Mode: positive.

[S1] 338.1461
70-100%: m/z 164.0942; 338.1457 [C14H20N5O5+ precursor]
10-30%: m/z 121.0501
0-10%: m/z 94.0370; 96.0527; 97.0255; 108.0541; 115.0398; 119.0357; 120.0428 [C7H6NO+]; 122.0591 [C7H8NO+]; 123.0645; 127.0385; 149.0696 [C8H9N2O+ loss of C6H11N3O4]; 152.0407; 162.0787; 165.0970; 336.1344
C14H20N5O5+; most likely C14H19N5O5 as [M+H]+. No structure assigned. Likely class: Purine nucleosides. RT = 6.4 min

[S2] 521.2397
70-100%: m/z 120.0794 [C8H10N+]; 261.1243
10-30%: m/z 262.1259
0-10%: m/z 91.0497; 103.0521 [C8H7+]; 107.0518; 114.0547; 121.0814; 131.0470; 136.0750; 148.0753; 152.0598; 158.0968; 160.1124; 170.0815; 187.1242; 259.1138; 263.1341 [C9H19N4O5+]
Ion formula C28H33N4O6+; adduct and structure open. Likely class: Carboxylic acids and derivatives. RT = 6.7 min

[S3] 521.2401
70-100%: m/z 120.0797 [C8H10N+]
30-70%: m/z 261.1247
10-30%: m/z 262.1277
0-10%: m/z 91.0503; 103.0517; 114.0547; 121.0817; 148.0764; 158.0967; 160.1135; 170.0809 [C8H12NO3+]; 187.1250; 263.1301
Ion formula C28H33N4O6+; adduct and structure open. Likely class: Carboxylic acids and derivatives. RT = 6.8 min

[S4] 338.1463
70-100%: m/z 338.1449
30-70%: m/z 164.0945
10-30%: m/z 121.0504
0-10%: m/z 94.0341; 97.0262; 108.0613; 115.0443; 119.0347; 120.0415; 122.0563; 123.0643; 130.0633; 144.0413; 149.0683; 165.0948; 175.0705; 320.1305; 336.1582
C14H20N5O5+; most likely C14H19N5O5 as [M+H]+. No structure assigned. Likely class: Purine nucleosides. RT = 7.1 min

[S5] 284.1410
70-100%: m/z 130.0646 [C9H8N+ indolylmethyl (quinolinium)]
10-30%: m/z 103.0525 [C8H7+ loss of C8H11N3O2]; 131.0679
0-10%: m/z 102.0466; 115.0552; 117.0539; 125.0722 [C6H9N2O+ loss of C10H9NO]; 128.0486; 132.0795 [C9H10N+ (*Cc1c[nH]c2ccccc12)]; 267.1143; 284.1389 [C16H18N3O2+ precursor]
[M+H]+ of cyclo(L-Trp-L-Pro) (C16H17N3O2); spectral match. O=C1NC(Cc2c[nH]c3ccccc23)C(=O)N2CCCC12 Regioisomers cannot be ruled out by MS2. (Organic acids and derivatives > Carboxylic acids and derivatives). RT = 8.6 min

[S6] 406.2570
70-100%: m/z 370.2351 [C23H32NO3+ loss of 2 H2O]; 388.2451 [C23H34NO4+ loss of H2O]; 406.2557 [C23H36NO5+ precursor]
30-70%: m/z 105.0676 [C8H9+]; 132.0428 [C8H6NO+]; 312.1944 [C20H26NO2+ loss of C3H10O3]; 352.2267 [C23H30NO2+ loss of 3 H2O]
10-30%: m/z 107.0850 [C8H11+]; 119.0876; 120.0422 [C7H6NO+]; 150.0559 [C8H8NO2+]; 353.2324; 371.2398; 389.2507
0-10%: m/z 95.0832 [C7H11+]; 121.0917; 133.0409; 369.2467
C23H36NO5+; most likely C23H35NO5 as [M+H]+. No structure assigned. RT = 15.3 min

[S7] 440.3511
70-100%: m/z 440.3508 [C29H46NO2+ precursor]
30-70%: m/z 380.3299 [C27H42N+ loss of C2H4O2]
10-30%: m/z 98.0927
0-10%: m/z 99.0994; 105.0679; 126.1273; 364.2984; 381.3332; 382.3318; 425.1922
C29H46NO2+; most likely C29H45NO2 as [M+H]+. No structure assigned. RT = 16.6 min.
Structure candidates for C29H45NO2 [M+H]+, most likely first: CC(=O)OC1CCC2(C)C(=CCC3C2CCC2(C)C3CC3C2C(C)C2CCC(C)CN23)C1, p=0.10; CC(=O)OC1CC2C3CC=C4CC=CCC4(C)C3CCC2(C)C1C(C)C1CCC(C)CN1 (in silico), p=0.03; none of these, p=0.87

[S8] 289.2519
70-100%: m/z 107.0832 [C8H11+ loss of C12H22O]; 119.0844 [C9H11+ loss of C11H22O]
30-70%: m/z 91.0488; 93.0682 [C7H9+ loss of C13H24O]; 95.0822; 105.0702 [C8H9+ loss of C12H24O]; 109.0992 [C8H13+ loss of C12H20O]; 135.1142
10-30%: m/z 97.0619; 103.0523 [C8H7+ loss of C12H26O]; 111.1150 [C8H15+ loss of C12H18O]; 117.0707 [C9H9+ loss of C11H24O]; 120.0854; 121.0984; 123.1169 [C9H15+ loss of C11H18O]; 271.2415 [C20H31+ loss of H2O]; 289.2516 [C20H33O+ precursor]
0-10%: m/z 108.0886
Ion formula C20H33O+; adduct and structure open. RT = 20.1 min

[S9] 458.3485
70-100%: m/z 315.1808 [C16H27O6+ loss of C9H21N]
10-30%: m/z 291.2317; 316.1843; 441.3207 [C25H45O6+ loss of NH3]
0-10%: m/z 93.0720; 103.0515; 105.0709; 107.0785; 121.0630 [C8H9O+]; 133.0902; 271.1592; 277.2153; 335.2491; 438.4298; 439.4337; 442.3159; 456.2804; 458.3502 [C25H48NO6+ precursor]
C25H48NO6+; most likely C25H44O6 as [M+NH4]+. No structure assigned. RT = 25.7 min.
Structure candidates for C25H44O6 [M+NH4]+, most likely first: CCCCCCC(C)(C)c1ccc(OCCOCCOCCOCCOCCO)cc1, p=0.26; CCCCCCCCCc1ccc(OCCOCCOCCOCCOCCO)cc1, p=0.11; CCCCCC(C)(CC)c1ccc(OCCOCCOCCOCCOCCO)cc1, p=0.04; none of these, p=0.59

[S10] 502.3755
70-100%: m/z 359.2059 [C18H31O7+ loss of C9H21N]
30-70%: m/z 291.2321; 485.3460 [C27H49O7+ loss of NH3]
10-30%: m/z 121.0617; 360.2092; 486.3507
0-10%: m/z 91.0519; 105.0688 [C8H9+]; 107.0553; 119.0760; 133.0859; 271.1536 [C14H23O5+]; 292.2368; 315.1811 [C16H27O6+ loss of C11H25NO]; 335.2572; 361.2116; 487.3528; 502.3705 [C27H52NO7+ precursor]
C27H52NO7+; most likely C27H48O7 as [M+NH4]+. No structure assigned. RT = 25.8 min.
Structure candidates for C27H48O7 [M+NH4]+, most likely first: CCCCCCC(C)(C)c1ccc(OCCOCCOCCOCCOCCOCCO)cc1, p=0.16; CCCCCCCCCc1ccc(OCCOCCOCCOCCOCCOCCO)cc1, p=0.04; none of these, p=0.80

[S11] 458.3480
70-100%: m/z 315.1804 [C16H27O6+ loss of C9H21N]
10-30%: m/z 291.2300; 316.1823; 441.3204 [C25H45O6+ loss of NH3]
0-10%: m/z 91.0510; 103.0512; 105.0702; 117.0684; 119.0783; 121.0643 [C8H9O+]; 122.0641; 133.0857; 271.1577; 292.2346; 317.1839; 335.2587; 438.4233; 442.3230
C25H48NO6+; most likely C25H44O6 as [M+NH4]+. No structure assigned. RT = 25.9 min.
Structure candidates for C25H44O6 [M+NH4]+, most likely first: CCCCCCC(C)(C)c1ccc(OCCOCCOCCOCCOCCO)cc1, p=0.26; CCCCCCCCCc1ccc(OCCOCCOCCOCCOCCO)cc1, p=0.11; CCCCCC(C)(CC)c1ccc(OCCOCCOCCOCCOCCO)cc1, p=0.04; none of these, p=0.59

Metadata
Organism or sample type: Streptomyces
Acquired on: micrOTOF-Q II
Study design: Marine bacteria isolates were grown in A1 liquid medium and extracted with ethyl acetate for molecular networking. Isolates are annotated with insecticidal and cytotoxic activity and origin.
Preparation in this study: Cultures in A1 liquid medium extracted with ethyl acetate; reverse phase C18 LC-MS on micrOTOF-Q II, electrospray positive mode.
This injection: insecticidal activity class: C; setting: deep sea; medium: A1 liquid medium; extract: ethyl acetate; method: C18 reverse phase, ESI positive, micrOTOF-Q II; material: bacterial culture extract
Project: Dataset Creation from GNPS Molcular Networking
Tags: Marine, Bacteria
